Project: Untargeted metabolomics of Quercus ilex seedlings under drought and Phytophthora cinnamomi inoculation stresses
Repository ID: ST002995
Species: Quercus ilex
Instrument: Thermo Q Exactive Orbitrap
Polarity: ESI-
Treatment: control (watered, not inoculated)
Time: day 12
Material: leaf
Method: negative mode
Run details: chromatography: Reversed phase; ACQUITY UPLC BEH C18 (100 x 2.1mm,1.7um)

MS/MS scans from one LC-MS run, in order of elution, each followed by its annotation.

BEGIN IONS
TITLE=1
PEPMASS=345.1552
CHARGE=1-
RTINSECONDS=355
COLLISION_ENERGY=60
59.014 100 C2H3O2-
71.014 57 C3H3O2-
73.030 14 C3H5O2-
83.014 9 C4H3O2-
85.030 24 C4H5O2-
89.025 19 C3H5O3-
101.024 39 C4H5O3-
113.024 18 C5H5O3-
119.035 10 C4H7O4-
345.156 14 C16H25O8- (precursor)
END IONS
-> C16H25O8-; most likely C16H26O8 as [M-H]-. No structure assigned. (p = 0.99)

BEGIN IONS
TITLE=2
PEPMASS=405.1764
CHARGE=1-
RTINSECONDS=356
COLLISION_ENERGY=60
59.014 62 C2H3O2-
71.014 4
73.030 3
139.113 22 C9H15O-
181.124 10 C11H17O2-
183.103 21 C10H15O3-
225.114 12 C12H17O4-
243.124 100 C12H19O5-
285.135 41 C14H21O6-
345.156 4 C16H25O8- (loss of C2H4O2)
END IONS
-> C18H29O10-; most likely C18H30O10 as [M-H]-. No structure assigned. (p = 0.98)

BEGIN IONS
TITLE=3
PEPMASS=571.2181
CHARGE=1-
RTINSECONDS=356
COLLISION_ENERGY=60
93.035 12 C6H5O-
121.030 18 C7H5O2-
122.037 22 C7H6O2-•
149.025 39 C8H5O3-
150.032 100 C8H6O3-•
165.056 78 C9H9O3-
195.067 24 C10H11O4-
345.134 42 C19H21O6-
493.188 29 C28H29O8- (loss of C2H6O3)
523.197 17 C29H31O9- (loss of CH4O2)
END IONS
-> C30H35O11-; most likely C30H36O11 as [M-H]-. No structure assigned. (p = 0.99)

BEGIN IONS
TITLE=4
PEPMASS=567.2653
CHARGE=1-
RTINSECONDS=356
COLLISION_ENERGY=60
59.014 100 C2H3O2-
71.014 20 C3H3O2-
73.030 11 C3H5O2-
101.024 12 C4H5O3-
135.066 12 C5H11O4-
225.150 11 C13H21O3-
227.129 50 C12H19O4-
279.109 11 C11H19O8-
297.119 24 C11H21O9-
567.266 20 C25H43O14- (precursor)
END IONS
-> C25H43O14-; most likely C25H44O14 as [M-H]-. No structure assigned. (p = 0.99)

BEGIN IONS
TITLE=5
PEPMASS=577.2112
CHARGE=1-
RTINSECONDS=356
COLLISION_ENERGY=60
68.996 100 CH2NaO2-
112.986 56 C2H2NaO4-
END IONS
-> Composition C23H38NaO15-; not identified further. This ion alone may not settle the call. (p = 0.97)

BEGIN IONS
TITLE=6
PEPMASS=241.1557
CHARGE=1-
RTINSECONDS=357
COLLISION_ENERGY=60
78.959 4
82.067 2
83.050 9 C5H7O-
100.077 57 C5H10NO-
101.061 100 C5H9O2-
112.077 22 C6H10NO-
195.150 27 C11H19N2O- (loss of CH2O2)
196.135 18 C11H18NO2- (loss of CH3NO)
213.161 18 C11H21N2O2- (loss of CO)
241.156 3 C12H21N2O3- (precursor)
END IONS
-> Composition C12H21N2O3-; not identified further. (p = 0.97)

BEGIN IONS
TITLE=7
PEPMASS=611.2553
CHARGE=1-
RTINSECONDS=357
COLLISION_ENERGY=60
59.014 100 C2H3O2-
71.014 29 C3H3O2-
89.025 21 C3H5O3-
101.025 10 C4H5O3-
113.024 12 C5H5O3-
179.057 13 C6H11O6-
225.150 18 C13H21O3-
227.129 43 C12H19O4-
287.150 33 C14H23O6-
341.109 33 C12H21O11-
END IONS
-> C26H43O16-; most likely C26H44O16 as [M-H]-. No structure assigned. (p = 0.96)

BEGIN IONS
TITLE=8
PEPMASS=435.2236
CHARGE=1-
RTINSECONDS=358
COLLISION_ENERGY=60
59.014 100 C2H3O2-
71.014 50 C3H3O2-
73.029 20 C3H5O2-
85.029 17 C4H5O2-
89.024 29 C3H5O3-
101.024 47 C4H5O3-
161.046 21 C6H9O5-
243.125 26 C12H19O5-
287.150 30 C14H23O6-
302.035 20
END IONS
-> Composition C20H35O10-; not identified further. (p = 0.99)
